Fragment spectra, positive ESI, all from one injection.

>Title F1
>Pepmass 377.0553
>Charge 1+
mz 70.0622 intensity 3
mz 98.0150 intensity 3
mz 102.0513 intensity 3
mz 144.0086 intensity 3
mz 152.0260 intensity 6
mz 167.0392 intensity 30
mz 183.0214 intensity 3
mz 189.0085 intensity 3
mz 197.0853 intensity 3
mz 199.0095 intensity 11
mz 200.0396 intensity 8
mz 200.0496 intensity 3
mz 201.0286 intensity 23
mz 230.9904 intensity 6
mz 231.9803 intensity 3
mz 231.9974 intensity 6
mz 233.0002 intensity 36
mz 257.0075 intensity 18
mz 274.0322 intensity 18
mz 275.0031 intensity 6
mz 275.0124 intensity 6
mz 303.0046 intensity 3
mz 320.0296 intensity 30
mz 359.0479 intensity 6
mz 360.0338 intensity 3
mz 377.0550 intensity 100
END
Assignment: C10H18N4NaO6S2+; most likely C10H18N4O6S2 as [M+Na]+. No structure assigned. Class: Carboxylic acids and derivatives. (p = 0.93). RT 6.9 min.
Chance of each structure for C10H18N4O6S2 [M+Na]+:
  0.47 Cys-Gly disulfide, NC(CSSCC(N)C(=O)NCC(=O)O)C(=O)NCC(=O)O
  0.06 NCC(=O)NC(CSSCC(NC(=O)CN)C(=O)O)C(=O)O
  0.04 NCC(=O)NC(CSSCC(N)C(=O)NCC(=O)O)C(=O)O
  0.43 something else
Peak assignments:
  377.0550 = precursor
  359.0479 = C10H16N4NaO5S2+ (H2O lost)
  303.0046 = C8H12N2NaO5S2+ (C2H6N2O lost)
  274.0322 = C9H12N3O3S2+ (CH6NNaO3 lost)
  230.9904 = C7H7N2O3S2+ (C3H11N2NaO3 lost)
  200.0396 = C5H14NO3S2+ (C5H4N3NaO3 lost)
  183.0214 = C7H7N2O2S+ (C3H11N2NaO4S lost)
  167.0392 = C6H7N4S+

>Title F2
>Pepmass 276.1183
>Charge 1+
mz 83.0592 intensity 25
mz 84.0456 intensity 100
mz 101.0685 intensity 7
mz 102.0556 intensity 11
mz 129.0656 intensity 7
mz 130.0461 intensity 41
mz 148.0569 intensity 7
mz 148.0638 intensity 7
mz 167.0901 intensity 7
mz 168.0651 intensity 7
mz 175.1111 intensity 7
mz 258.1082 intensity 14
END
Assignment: C10H18N3O6+; most likely C10H17N3O6 as [M+H]+. No structure assigned. Class: Carboxylic acids and derivatives. (p = 0.95). RT 7.2 min.
Chance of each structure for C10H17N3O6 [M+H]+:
  0.14 Gln-Glu, NC(=O)CCC(N)C(=O)NC(CCC(=O)O)C(=O)O
  0.86 something else
Peak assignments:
  258.1082 = C10H16N3O5+ (H2O lost)
  168.0651 = C8H10NO3+ (C2H8N2O3 lost)
  167.0901 = C6H15O5+ (C4H3N3O lost)
  129.0656 = C5H9N2O2+ (C5H9NO4 lost)
  102.0556 = C4H8NO2+ (C6H10N2O4 lost)
  84.0456 = C4H6NO+ (C6H12N2O5 lost)
  83.0592 = C4H7N2+ (C6H11NO6 lost)

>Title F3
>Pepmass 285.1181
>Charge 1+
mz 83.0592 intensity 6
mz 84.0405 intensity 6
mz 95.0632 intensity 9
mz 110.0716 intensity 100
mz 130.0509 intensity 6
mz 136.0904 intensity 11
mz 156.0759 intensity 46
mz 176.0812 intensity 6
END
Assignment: C11H17N4O5+; most likely C11H16N4O5 as [M+H]+. No structure assigned. (p = 0.96). RT 7.2 min.
Chance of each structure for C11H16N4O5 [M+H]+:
  0.22 Glutamylhistidine, NC(CCC(=O)O)C(=O)NC(Cc1c[nH]cn1)C(=O)O
  0.78 something else
Peak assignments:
  176.0812 = C9H10N3O+ (C2H7NO4 lost)
  156.0759 = C6H10N3O2+ (C5H7NO3 lost)
  130.0509 = C5H8NO3+ (C6H9N3O2 lost)
  110.0716 = C5H8N3+ (C6H9NO5 lost)
  83.0592 = C4H7N2+

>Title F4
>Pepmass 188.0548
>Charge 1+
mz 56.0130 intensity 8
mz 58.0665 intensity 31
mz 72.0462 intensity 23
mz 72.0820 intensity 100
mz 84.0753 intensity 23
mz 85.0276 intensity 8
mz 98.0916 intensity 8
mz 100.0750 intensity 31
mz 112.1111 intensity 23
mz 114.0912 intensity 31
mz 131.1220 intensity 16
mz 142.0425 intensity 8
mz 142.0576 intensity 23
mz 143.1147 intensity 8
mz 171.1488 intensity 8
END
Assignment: Ion formula C7H10NO5+; adduct and structure open. (p = 0.97). RT 7.1 min.
Peak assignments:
  100.0750 = C5H10NO+ (C2O4 lost)
  85.0276 = C4H5O2+ (C3H5NO3 lost)
  72.0820 = C4H10N+ (C3O5 lost)
  58.0665 = C3H8N+ (C4H2O5 lost)
  56.0130 = C2H2NO+ (C5H8O4 lost)

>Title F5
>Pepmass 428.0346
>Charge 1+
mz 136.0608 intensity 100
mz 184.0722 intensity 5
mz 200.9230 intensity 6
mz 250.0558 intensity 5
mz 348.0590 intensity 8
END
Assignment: [M+H]+ of C10H15N5O10P2: Adenosine 3',5'-diphosphate, Nc1ncnc2c1ncn2C1OC(COP(=O)(O)O)C(OP(=O)(O)O)C1O, or an isomer much like it. Class: Purine nucleotides. (p = 0.93). RT 7.3 min.
Chance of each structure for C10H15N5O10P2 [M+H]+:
  0.30 Adenosine 5'-diphosphate, Nc1ncnc2c1ncn2C1OC(COP(=O)(O)OP(=O)(O)O)C(O)C1O
  0.10 Adenosine 3',5'-diphosphate, Nc1ncnc2c1ncn2C1OC(COP(=O)(O)O)C(OP(=O)(O)O)C1O
  0.04 Nc1ncnc2c1ncn2C1OC(COP(=O)(O)O)C(O)(P(=O)(O)O)C1O
  0.56 something else

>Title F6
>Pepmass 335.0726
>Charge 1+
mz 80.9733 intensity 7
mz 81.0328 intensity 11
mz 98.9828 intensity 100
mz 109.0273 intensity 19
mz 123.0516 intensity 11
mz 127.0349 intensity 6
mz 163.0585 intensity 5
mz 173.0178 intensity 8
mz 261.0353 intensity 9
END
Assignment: C9H20O11P+; most likely C9H19O11P as [M+H]+. No structure assigned. (p = 0.98). RT 7.3 min.
Chance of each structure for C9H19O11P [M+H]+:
  0.39 Glycerylphosphoinositol, O=P(O)(OCC(O)CO)OC1C(O)C(O)C(O)C(O)C1O
  0.04 O=P(O)(OCC(O)CO)OC1OC(CO)C(O)C(O)C1O
  0.03 O=P(O)(OC(CO)CO)OC1C(O)C(O)C(O)C(O)C1O (in silico)
  0.54 something else
Peak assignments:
  261.0353 = C6H14O9P+ (C3H6O2 lost)
  163.0585 = C6H11O5+ (C3H9O6P lost)
  109.0273 = C6H5O2+
  98.9828 = H4O4P+
  81.0328 = C5H5O+
  80.9733 = H2O3P+

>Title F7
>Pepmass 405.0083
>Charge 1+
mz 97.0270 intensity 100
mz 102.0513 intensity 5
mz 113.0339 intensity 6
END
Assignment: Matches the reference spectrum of Uridine 5'-diphosphate. Formula C9H14N2O12P2, ion [M+H]+, structure O=c1[nH]c(=O)ccn1C1OC(COP(=O)(O)OP(=O)(O)O)C(O)C1O. (Nucleosides, nucleotides, and analogues / Pyrimidine nucleotides). RT 7.4 min.
Peak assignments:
  113.0339 = C4H5N2O2+
  97.0270 = C5H5O2+

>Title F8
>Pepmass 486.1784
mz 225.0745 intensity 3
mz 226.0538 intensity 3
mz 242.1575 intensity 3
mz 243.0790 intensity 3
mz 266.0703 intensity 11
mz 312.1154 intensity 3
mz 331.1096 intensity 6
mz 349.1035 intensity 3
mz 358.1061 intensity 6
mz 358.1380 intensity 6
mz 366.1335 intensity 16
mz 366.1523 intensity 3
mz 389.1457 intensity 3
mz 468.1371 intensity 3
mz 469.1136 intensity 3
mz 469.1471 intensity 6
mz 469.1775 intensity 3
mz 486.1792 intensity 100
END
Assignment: No confident match or formula. RT 7.0 min.

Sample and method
Organism: Homo sapiens
Instrument: ABI Sciex 6600 TripleTOF
Strain: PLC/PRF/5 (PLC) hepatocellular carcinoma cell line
Genotype: circLARP2 knockout
Material: Cultured cells
Sample: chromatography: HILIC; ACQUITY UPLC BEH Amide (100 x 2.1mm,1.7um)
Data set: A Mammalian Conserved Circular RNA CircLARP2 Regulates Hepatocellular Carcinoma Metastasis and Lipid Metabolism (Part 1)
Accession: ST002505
